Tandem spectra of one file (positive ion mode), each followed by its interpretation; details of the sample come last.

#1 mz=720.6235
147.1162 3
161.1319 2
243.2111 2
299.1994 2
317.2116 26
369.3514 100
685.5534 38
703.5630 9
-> Unknown. Observed at 8.1 min.

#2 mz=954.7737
339.2865 1 C19H40NaO3+
575.4995 5 C35H68NaO4+
576.5080 1
577.5164 20
601.5151 8
603.5302 5 C37H72NaO4+
627.5348 2
629.4787 1
631.4896 1
637.4809 5 C39H66NaO5+
639.4970 1 C39H68NaO5+
655.4885 2 C39H68NaO6+
657.4954 1
663.4933 6
901.7234 6
919.7303 16
937.7420 4 C57H102NaO8+
954.7724 100 precursor
-> Composition C57H105NNaO8+; not identified further. Another ion of the same compound would help confirm this. Observed at 8.9 min.

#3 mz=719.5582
147.1149 2
161.1302 2
243.2089 2
315.1944 2 C20H27O3+
333.2105 4
334.2071 3
351.2142 11
369.3512 37 C27H45+
370.3529 5
371.3617 2
384.3720 2
659.4960 2
683.5439 2 C47H71O3+
684.5419 3
701.5477 3 C47H73O4+
702.5629 4 C47H74O4+•
717.2593 2
719.5590 100 precursor
-> Composition C47H75O5+; not identified further. Another ion of the same compound would help confirm this. Observed at 8.2 min.

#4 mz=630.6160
252.2680 2 C17H34N+
262.2524 5 C18H32N+
264.2687 33 C18H34N+
265.1999 1
282.2797 4 C18H36NO+
589.4525 2
600.6004 2
612.6088 10 C42H78NO+
628.5862 2
630.6141 100 precursor
-> Composition C42H80NO2+; not identified further. Likely class: Sphingolipids. Observed at 8.5 min.

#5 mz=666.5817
135.1171 2
147.1148 4
161.1314 3
189.1632 2
233.2231 3
243.2121 2
245.1924 3
263.2027 8 C17H27O2+
264.2674 9 C18H34N+
287.2738 3
367.3311 5
369.3507 100 C27H45+
370.3513 2
631.5439 37 C44H71O2+
648.5567 3
648.6417 3
649.5472 2
666.5732 15
-> Likely formula C44H72O3 ([M+NH4]+, ion C44H76NO3+). Likely class: Steroids and steroid derivatives. Observed at 8.9 min.
Candidates for C44H72O3 [M+NH4]+, with the chance of each: CCCCCc1ccc(CCCCCCCC(=O)OC2CCC3(C)C(=CCC4C3CCC3(C)C(C(C)CCCC(C)C)CCC43)C2)o1, p=0.11; CCCCCc1cc(C)c(CCCCCCC(=O)OC2CCC3(C)C(=CCC4C3CCC3(C)C(C(C)CCCC(C)C)CCC43)C2)o1, p=0.05; CCCc1cc(C)c(CCCCCCCCC(=O)OC2CCC3(C)C(=CCC4C3CCC3(C)C(C(C)CCCC(C)C)CCC43)C2)o1, p=0.05; CCCCCCCc1cc(C)c(CCCCC(=O)OC2CCC3(C)C(=CCC4C3CCC3(C)C(C(C)CCCC(C)C)CCC43)C2)o1, p=0.05; not listed, p=0.74

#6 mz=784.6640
184.0737 7
264.2682 27 C18H34N+
282.2789 3
369.3531 9 C27H45+
451.3048 2
574.5957 2
577.5178 3
586.5923 12 C40H76NO+
588.6051 3
604.6015 41 C40H78NO2+
622.6123 6 C40H80NO3+
643.5920 4
766.6530 100 C46H88NO7+
784.6597 54 precursor
-> Best formula C46H89NO8 as [M+H]+; not identified further. Observed at 7.9 min.

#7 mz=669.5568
102.1280 2
133.0964 2
135.1181 2 C10H15+
147.1196 4
149.1346 2
161.1313 4
175.1453 3
179.1794 4 C13H23+
257.2234 2
279.1013 3
301.2126 7
339.2984 4
367.3267 3
369.3498 55 C27H45+
634.5690 6
634.5815 5
651.6365 5
669.5588 100 precursor
-> Composition C42H78KO3+; not identified further. Another ion of the same compound would help confirm this. Observed at 8.5 min.

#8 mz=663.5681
147.1147 3
161.1343 3
167.1169 2
215.1819 2
229.1930 2
243.2068 2
247.2457 2
259.2369 3
277.2162 8 C18H29O2+
287.2686 3
295.2268 13 C18H31O3+
369.3502 100 C27H45+
439.1973 2
551.3250 5
607.3832 3
663.5651 29 precursor
-> Composition C45H75O3+; not identified further. Another ion of the same compound would help confirm this. Observed at 9.9 min.

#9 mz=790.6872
369.3452 1
491.4071 10 C31H55O4+
493.4229 13 C31H57O4+
495.4406 5 C31H59O4+
517.4222 12 C33H57O4+
519.4236 1
519.4467 3
545.4555 6 C35H61O4+
547.4665 3
549.4884 2 C35H65O4+
573.4832 4
575.5002 12 C37H67O4+
577.5161 4 C37H69O4+
601.5165 5 C39H69O4+
603.5320 3 C39H71O4+
773.6532 3
773.8005 1
790.6891 100 precursor
-> Composition C49H92NO6+; not identified further. Likely class: Glycerolipids. Observed at 9.7 min.

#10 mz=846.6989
184.0712 5
282.2798 6 C18H36NO+
369.3462 4
547.3989 18
573.4090 13
577.5042 4 C33H69O7+
577.5280 2
603.5189 7 C35H71O7+
648.6245 8
666.6390 41 C42H84NO4+
666.6815 4
684.6484 100 C42H86NO5+
759.5897 5
787.5520 5
788.6105 3
788.6501 5
811.6444 3
829.6417 5
-> Likely formula C48H95NO10 ([M+H]+, ion C48H96NO10+). Likely class: Sphingolipids. Observed at 8.1 min.

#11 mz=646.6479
135.1189 4
147.1164 6 C11H15+
161.1339 4
175.1481 3
243.2126 3
252.2697 3
257.2278 3
264.2685 31 C18H34N+
277.2133 6
278.2198 6
282.2787 6 C18H36NO+
367.3338 5
368.3379 8
369.1775 4
369.3506 65
370.3552 100
628.6334 3
646.6460 50 precursor
-> Lipid: Cer 18:1;O2/25:0 (C43H85NO3, [M+H-H2O]+). Observed at 9.1 min.

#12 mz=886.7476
277.2153 4
285.2211 3
549.4865 36 C35H65O4+
551.5013 9 C35H67O4+
569.4531 4
573.4889 6 C37H65O4+
575.4998 25 C37H67O4+
577.5161 7 C37H69O4+
587.4619 12
589.4794 21 C37H65O5+
595.4697 13
597.4882 4
601.5188 3
613.4792 17 C39H65O5+
615.4921 11
851.7092 98 C55H95O6+
869.7185 55 C55H97O7+
886.7459 100 precursor
-> Best ion formula, uncertain: C55H100NO7+. Observed at 9.1 min.

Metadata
Method: reversed phase LC-QTOF
Run type: pooled QC
Data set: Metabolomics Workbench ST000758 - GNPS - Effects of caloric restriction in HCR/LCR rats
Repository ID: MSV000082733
